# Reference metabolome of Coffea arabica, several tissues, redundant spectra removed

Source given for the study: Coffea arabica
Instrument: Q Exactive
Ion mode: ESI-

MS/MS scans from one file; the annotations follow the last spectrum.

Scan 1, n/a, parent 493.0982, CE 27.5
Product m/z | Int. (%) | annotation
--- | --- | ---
59.0138 | 9 | C2H3O2-
63.0239 | 1 | 
65.0032 | 5 | C4HO-
70.0671 | 2 | 
71.0138 | 2 | 
83.0136 | 3 | 
89.0245 | 1 | 
93.0347 | 3 | 
96.9600 | 9 | 
101.0243 | 1 | 
107.0138 | 9 | 
113.0244 | 2 | 
117.0348 | 2 | 
125.0242 | 4 | C6H5O3-
135.0448 | 2 | 
151.0036 | 22 | 
159.0447 | 3 | 
161.0243 | 8 | C9H5O3-
161.0453 | 1 | 
177.0554 | 1 | 
191.0559 | 2 | 
193.0137 | 1 | 
201.0555 | 5 | C12H9O3-
245.0451 | 100 | C13H9O5-
246.0489 | 5 | 
289.0719 | 2 | 
433.2455 | 3 | 
449.1080 | 10 | 
Scan 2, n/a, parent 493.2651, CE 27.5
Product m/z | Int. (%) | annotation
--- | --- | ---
59.0138 | 100 | C2H3O2-
61.9883 | 4 | 
71.0138 | 67 | C3H3O2-
72.9930 | 4 | 
73.0295 | 10 | C3H5O2-
83.0138 | 5 | C4H3O2-
85.0295 | 17 | C4H5O2-
87.0088 | 4 | C3H3O3-
89.0244 | 68 | C3H5O3-
95.0140 | 5 | C5H3O2-
96.9601 | 17 | 
99.0088 | 5 | 
101.0244 | 46 | C4H5O3-
109.0296 | 4 | C6H5O2-
113.0244 | 25 | C5H5O3-
116.0508 | 4 | 
119.0350 | 27 | C4H7O4-
131.0350 | 4 | C5H7O4-
135.0453 | 3 | 
143.0350 | 8 | C6H7O4-
151.0395 | 4 | 
159.0295 | 4 | C6H7O5-
160.0402 | 6 | 
161.0242 | 5 | 
161.0453 | 15 | C6H9O5-
173.0450 | 4 | C7H9O5-
179.0560 | 30 | C6H11O6-
186.1244 | 5 | 
191.0559 | 8 | 
271.1914 | 4 | C15H27O4-
333.1928 | 5 | 
345.1919 | 4 | 
363.2030 | 9 | 
414.1190 | 3 | 
433.2440 | 95 | C21H37O9- loss of C2H4O2
434.2462 | 7 | 
Scan 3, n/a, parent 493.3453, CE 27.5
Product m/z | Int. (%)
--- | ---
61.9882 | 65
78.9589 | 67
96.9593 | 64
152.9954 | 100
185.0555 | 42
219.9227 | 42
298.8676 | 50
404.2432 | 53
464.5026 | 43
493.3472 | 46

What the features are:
1 (493.0982): Ion C22H21O13-, likely [M-H]- of C22H22O13; structure open. Estimated probability 0.99.
2 (493.2651): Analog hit: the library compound | CC(C)CCC1(O)C(=O)C(C)(C)C(OC2OC(CO)C(O)C(O)C2O)C(C)(C)C1O | [M+HCOO]- | delta +14.0157 | +CH2. So [M+HCOO]- of C22H40O9. Reads as one more CH2 (methylated form or homolog). The scaffold is a hypothesis.
3 (493.3453): No confident match or formula.
